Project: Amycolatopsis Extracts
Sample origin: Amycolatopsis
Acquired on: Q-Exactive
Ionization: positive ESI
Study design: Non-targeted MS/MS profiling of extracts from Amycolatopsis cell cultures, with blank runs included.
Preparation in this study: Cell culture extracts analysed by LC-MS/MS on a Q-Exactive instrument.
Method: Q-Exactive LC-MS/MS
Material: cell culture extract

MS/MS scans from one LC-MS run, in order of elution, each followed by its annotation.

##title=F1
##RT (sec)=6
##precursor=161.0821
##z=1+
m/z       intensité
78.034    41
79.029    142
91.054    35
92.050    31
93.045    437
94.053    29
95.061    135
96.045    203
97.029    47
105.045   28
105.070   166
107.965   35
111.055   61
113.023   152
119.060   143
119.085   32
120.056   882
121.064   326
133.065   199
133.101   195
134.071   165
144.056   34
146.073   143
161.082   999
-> Composition C8H9N4+; not identified further. (p = 0.97).
Peak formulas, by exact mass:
  m/z 161.082 C8H9N4+ (precursor)
  m/z 134.071 C7H8N3+ (loss of HCN)
  m/z 121.064 C6H7N3+•
  m/z 120.056 C6H6N3+ (loss of C2H3N)
  m/z 119.060 C7H7N2+ (loss of CH2N2)
  m/z 95.061 C5H7N2+ (loss of C3H2N2)
  m/z 93.045 C5H5N2+ (loss of C3H4N2)
  m/z 79.029 C4H3N2+ (loss of C4H6N2)
  m/z 78.034 C5H4N+ (loss of C3H5N3)

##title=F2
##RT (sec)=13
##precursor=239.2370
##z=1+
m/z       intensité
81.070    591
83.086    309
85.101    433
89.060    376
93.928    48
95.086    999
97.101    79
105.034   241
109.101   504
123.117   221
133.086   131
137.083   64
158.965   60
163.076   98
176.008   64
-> Composition C16H31O+; not identified further. Class: Fatty Acyls. (p = 1.00).
Peak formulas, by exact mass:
  m/z 123.117 C9H15+
  m/z 109.101 C8H13+
  m/z 97.101 C7H13+
  m/z 95.086 C7H11+
  m/z 85.101 C6H13+
  m/z 83.086 C6H11+
  m/z 81.070 C6H9+

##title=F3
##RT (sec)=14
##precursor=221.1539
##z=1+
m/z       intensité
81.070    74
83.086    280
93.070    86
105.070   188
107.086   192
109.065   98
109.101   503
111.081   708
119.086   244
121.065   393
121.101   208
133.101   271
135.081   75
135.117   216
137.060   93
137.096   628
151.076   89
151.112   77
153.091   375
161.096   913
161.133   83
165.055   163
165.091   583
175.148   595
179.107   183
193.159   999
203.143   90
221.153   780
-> Composition C14H21O2+; not identified further. (p = 1.00).
Peak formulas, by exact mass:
  m/z 221.153 C14H21O2+ (precursor)
  m/z 203.143 C14H19O+ (loss of H2O)
  m/z 193.159 C13H21O+ (loss of CO)
  m/z 179.107 C11H15O2+ (loss of C3H6)
  m/z 175.148 C13H19+ (loss of CH2O2)
  m/z 165.091 C10H13O2+ (loss of C4H8)
  m/z 161.133 C12H17+ (loss of C2H4O2)
  m/z 161.096 C11H13O+ (loss of C3H8O)
  m/z 153.091 C9H13O2+ (loss of C5H8)
  m/z 151.112 C10H15O+ (loss of C4H6O)
  m/z 151.076 C9H11O2+ (loss of C5H10)
  m/z 137.096 C9H13O+ (loss of C5H8O)
  m/z 137.060 C8H9O2+ (loss of C6H12)
  m/z 135.117 C10H15+ (loss of C4H6O2)
  m/z 135.081 C9H11O+ (loss of C5H10O)
  m/z 133.101 C10H13+ (loss of C4H8O2)
  m/z 121.101 C9H13+
  m/z 121.065 C8H9O+
  m/z 119.086 C9H11+
  m/z 111.081 C7H11O+
  m/z 109.101 C8H13+
  m/z 109.065 C7H9O+
  m/z 107.086 C8H11+
  m/z 105.070 C8H9+
  m/z 93.070 C7H9+
  m/z 83.086 C6H11+
  m/z 81.070 C6H9+

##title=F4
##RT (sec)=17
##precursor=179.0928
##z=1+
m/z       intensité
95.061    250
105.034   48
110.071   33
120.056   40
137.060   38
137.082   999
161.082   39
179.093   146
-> Composition C8H11N4O+; not identified further. (p = 1.00).
Peak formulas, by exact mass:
  m/z 179.093 C8H11N4O+ (precursor)
  m/z 137.082 C6H9N4+ (loss of C2H2O)
  m/z 120.056 C6H6N3+ (loss of C2H5NO)
  m/z 95.061 C5H7N2+ (loss of C3H4N2O)

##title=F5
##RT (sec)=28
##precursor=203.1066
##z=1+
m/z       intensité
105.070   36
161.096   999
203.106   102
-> Composition C13H15O2+; not identified further. (p = 1.00).
Peak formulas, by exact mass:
  m/z 203.106 C13H15O2+ (precursor)
  m/z 161.096 C11H13O+ (loss of C2H2O)

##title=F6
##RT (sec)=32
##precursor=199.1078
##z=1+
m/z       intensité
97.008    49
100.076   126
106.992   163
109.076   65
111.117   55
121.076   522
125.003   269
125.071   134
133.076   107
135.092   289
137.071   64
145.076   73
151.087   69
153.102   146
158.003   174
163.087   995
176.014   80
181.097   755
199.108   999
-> Composition C9H15N2O3+; not identified further. Class: Diazines. (p = 1.00).
Peak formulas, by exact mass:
  m/z 199.108 C9H15N2O3+ (precursor)
  m/z 181.097 C9H13N2O2+ (loss of H2O)
  m/z 163.087 C9H11N2O+ (loss of 2 H2O)
  m/z 153.102 C8H13N2O+ (loss of CH2O2)
  m/z 151.087 C8H11N2O+ (loss of CH4O2)
  m/z 145.076 C9H9N2+ (loss of 3 H2O)
  m/z 137.071 C7H9N2O+ (loss of C2H6O2)
  m/z 135.092 C8H11N2+ (loss of CH2O2 + H2O)
  m/z 133.076 C8H9N2+ (loss of CH6O3)
  m/z 125.071 C6H9N2O+ (loss of C3H6O2)
  m/z 121.076 C7H9N2+ (loss of C2H6O3)
  m/z 111.117 C8H15+ (loss of CN2O3)
  m/z 109.076 C6H9N2+ (loss of C3H6O3)
  m/z 100.076 C5H10NO+ (loss of C4H5NO2)

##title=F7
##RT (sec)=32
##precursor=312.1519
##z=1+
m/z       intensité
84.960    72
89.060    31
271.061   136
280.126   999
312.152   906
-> Not annotated.

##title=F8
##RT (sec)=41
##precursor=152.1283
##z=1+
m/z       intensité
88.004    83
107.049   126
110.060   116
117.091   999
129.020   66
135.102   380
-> Ion C6H18NO3+, likely [M+NH4]+ of C6H14O3; structure open. (p = 0.98).
Chance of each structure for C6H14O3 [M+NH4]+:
  Trimethylolpropane, CCC(CO)(CO)CO, p=0.25
  1,1'-oxydi-2-propanol, CC(O)COCC(C)O, p=0.13
  3-(3-hydroxypropoxy)propan-1-ol, OCCCOCCCO, p=0.03
  other, p=0.59
Peak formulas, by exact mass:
  m/z 135.102 C6H15O3+ (loss of NH3)
  m/z 117.091 C6H13O2+ (loss of H2O + NH3)

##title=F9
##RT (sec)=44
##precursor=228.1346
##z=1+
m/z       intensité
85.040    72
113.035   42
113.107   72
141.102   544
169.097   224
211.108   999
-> Ion C10H18N3O3+, likely [M+H]+ of C10H17N3O3; structure open. Class: Carboxylic acids and derivatives. (p = 0.90).
Chance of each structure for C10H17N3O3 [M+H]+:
  Cordycedipeptide A, CCC(C)C1NC(=O)C(CC(N)=O)NC1=O, p=0.39
  CC(C)CC1NC(=O)C(CC(N)=O)NC1=O, p=0.20
  other, p=0.41
Peak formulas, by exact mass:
  m/z 211.108 C10H15N2O3+ (loss of NH3)
  m/z 169.097 C8H13N2O2+ (loss of C2H5NO)
  m/z 141.102 C7H13N2O+ (loss of C3H5NO2)
  m/z 113.107 C6H13N2+
  m/z 113.035 C4H5N2O2+
  m/z 85.040 C3H5N2O+

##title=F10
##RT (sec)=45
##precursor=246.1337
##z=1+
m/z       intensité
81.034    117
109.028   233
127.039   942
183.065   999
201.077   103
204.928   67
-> Composition C11H20NO5+; not identified further. (p = 0.98).
Chance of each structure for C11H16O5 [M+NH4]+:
  diethyl 4-oxocyclopentane-1,2-dicarboxylate, CCOC(=O)C1CC(=O)CC1C(=O)OCC, p=0.14
  other, p=0.86
Peak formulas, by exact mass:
  m/z 201.077 C9H13O5+ (loss of C2H7N)
  m/z 183.065 C9H11O4+ (loss of C2H9NO)
  m/z 127.039 C6H7O3+
  m/z 109.028 C6H5O2+
  m/z 81.034 C5H5O+

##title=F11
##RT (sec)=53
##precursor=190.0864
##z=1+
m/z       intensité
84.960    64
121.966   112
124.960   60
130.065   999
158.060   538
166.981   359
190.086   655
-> Ion C11H12NO2+, likely [M+H]+ of C11H11NO2; structure open. (p = 0.97).
Chance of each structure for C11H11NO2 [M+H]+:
  Indole-3-propionic acid, O=C(O)CCc1c[nH]c2ccccc12, p=0.46
  other, p=0.54
Peak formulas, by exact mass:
  m/z 190.086 C11H12NO2+ (precursor)
  m/z 158.060 C10H8NO+ (loss of CH4O)
  m/z 130.065 C9H8N+ (loss of C2H4O2)

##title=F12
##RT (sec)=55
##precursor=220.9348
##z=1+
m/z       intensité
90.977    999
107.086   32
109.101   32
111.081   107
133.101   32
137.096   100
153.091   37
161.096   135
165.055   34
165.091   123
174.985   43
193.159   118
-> Unassigned.

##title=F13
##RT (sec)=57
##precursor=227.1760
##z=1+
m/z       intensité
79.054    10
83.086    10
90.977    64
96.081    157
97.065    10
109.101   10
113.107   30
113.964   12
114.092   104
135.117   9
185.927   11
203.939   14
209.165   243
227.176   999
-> Composition C12H23N2O2+; not identified further. (p = 1.00).
Peak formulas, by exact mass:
  m/z 227.176 C12H23N2O2+ (precursor)
  m/z 209.165 C12H21N2O+ (loss of H2O)
  m/z 114.092 C6H12NO+
  m/z 113.107 C6H13N2+
  m/z 109.101 C8H13+
  m/z 97.065 C6H9O+
  m/z 96.081 C6H10N+

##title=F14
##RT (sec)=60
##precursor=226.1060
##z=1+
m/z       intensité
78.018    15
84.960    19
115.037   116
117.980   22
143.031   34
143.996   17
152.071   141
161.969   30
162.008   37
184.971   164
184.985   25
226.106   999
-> Not annotated.

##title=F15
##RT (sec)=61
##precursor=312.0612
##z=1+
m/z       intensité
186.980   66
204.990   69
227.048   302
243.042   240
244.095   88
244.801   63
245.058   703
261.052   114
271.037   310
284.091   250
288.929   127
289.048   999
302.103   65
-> No confident match or formula.

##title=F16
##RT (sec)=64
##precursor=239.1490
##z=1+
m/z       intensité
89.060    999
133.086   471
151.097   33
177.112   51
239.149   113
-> Composition C10H23O6+; not identified further. Class: Organooxygen compounds. Possibly formed in the source. (p = 1.00).
Peak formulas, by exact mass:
  m/z 239.149 C10H23O6+ (precursor)
  m/z 177.112 C8H17O4+ (loss of C2H6O2)
  m/z 133.086 C6H13O3+
  m/z 89.060 C4H9O2+

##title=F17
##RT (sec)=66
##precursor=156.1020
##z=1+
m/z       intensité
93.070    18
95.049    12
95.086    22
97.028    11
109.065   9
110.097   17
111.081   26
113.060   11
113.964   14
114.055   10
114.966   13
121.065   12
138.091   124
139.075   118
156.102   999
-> Composition C8H14NO2+; not identified further. (p = 1.00).
Peak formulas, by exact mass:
  m/z 156.102 C8H14NO2+ (precursor)
  m/z 139.075 C8H11O2+ (loss of NH3)
  m/z 138.091 C8H12NO+ (loss of H2O)
  m/z 121.065 C8H9O+ (loss of H2O + NH3)
  m/z 114.055 C5H8NO2+ (loss of C3H6)
  m/z 113.060 C6H9O2+ (loss of C2H5N)
  m/z 111.081 C7H11O+ (loss of CH3NO)
  m/z 110.097 C7H12N+ (loss of CH2O2)
  m/z 109.065 C7H9O+ (loss of CH5NO)
  m/z 97.028 C5H5O2+ (loss of C3H9N)
  m/z 95.086 C7H11+ (loss of CH3NO2)
  m/z 95.049 C6H7O+ (loss of C2H7NO)
  m/z 93.070 C7H9+ (loss of CH5NO2)

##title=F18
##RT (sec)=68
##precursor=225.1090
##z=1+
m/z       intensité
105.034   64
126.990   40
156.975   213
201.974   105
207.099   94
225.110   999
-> No confident match or formula.

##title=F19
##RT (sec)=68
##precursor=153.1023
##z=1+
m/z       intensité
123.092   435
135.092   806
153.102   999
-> Ion C8H13N2O+, likely [M+H]+ of C8H12N2O; structure open. (p = 0.96).
Chance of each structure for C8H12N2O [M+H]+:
  2-(3,6-dimethylpyrazin-2-yl)ethanol, Cc1cnc(C)c(CCO)n1, p=0.30
  2-(5,6-dimethylpyrazin-2-yl)ethanol, Cc1ncc(CCO)nc1C, p=0.07
  Cc1cnc(CCO)c(C)n1 (in silico), p=0.06
  other, p=0.57
Peak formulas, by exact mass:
  m/z 153.102 C8H13N2O+ (precursor)
  m/z 135.092 C8H11N2+ (loss of H2O)
  m/z 123.092 C7H11N2+ (loss of CH2O)

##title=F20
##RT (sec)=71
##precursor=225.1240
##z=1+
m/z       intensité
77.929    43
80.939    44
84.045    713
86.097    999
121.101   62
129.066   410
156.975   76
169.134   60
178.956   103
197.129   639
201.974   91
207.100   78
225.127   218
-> Composition C11H17N2O3+; not identified further. (p = 1.00).
Chance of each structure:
  Pyroglutamylleucine, CC(C)CC(NC(=O)C1CCC(=O)N1)C(=O)O as [M+H-H2O]+, p=0.14
  CC(C)CC1NC(=O)C(CCC(=O)O)NC1=O as [M+H-H2O]+, p=0.13
  CC(C)CC1NC(=O)C2CC(=O)CN2C1=O as [M+H]+ (in silico), p=0.03
  other, p=0.70
Peak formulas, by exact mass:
  m/z 197.129 C10H17N2O2+ (loss of CO)
  m/z 169.134 C9H17N2O+ (loss of C2O2)
  m/z 129.066 C5H9N2O2+ (loss of C6H8O)
  m/z 121.101 C9H13+
  m/z 86.097 C5H12N+
  m/z 84.045 C4H6NO+

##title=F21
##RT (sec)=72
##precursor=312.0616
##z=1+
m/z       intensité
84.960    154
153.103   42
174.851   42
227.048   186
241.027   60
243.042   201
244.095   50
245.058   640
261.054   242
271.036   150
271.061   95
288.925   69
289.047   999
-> No annotation.

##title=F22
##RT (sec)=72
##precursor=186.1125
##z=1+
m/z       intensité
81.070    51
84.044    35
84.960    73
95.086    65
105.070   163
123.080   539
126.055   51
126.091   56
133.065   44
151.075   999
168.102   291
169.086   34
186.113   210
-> Composition C9H16NO3+; not identified further. (p = 1.00).
Peak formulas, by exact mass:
  m/z 186.113 C9H16NO3+ (precursor)
  m/z 168.102 C9H14NO2+ (loss of H2O)
  m/z 151.075 C9H11O2+ (loss of H2O + NH3)
  m/z 133.065 C9H9O+ (loss of 2 H2O + NH3)
  m/z 126.091 C7H12NO+ (loss of C2H4O2)
  m/z 126.055 C6H8NO2+ (loss of C3H8O)
  m/z 123.080 C8H11O+ (loss of CH5NO2)
  m/z 105.070 C8H9+ (loss of CH7NO3)
  m/z 95.086 C7H11+ (loss of C2H5NO3)
  m/z 81.070 C6H9+
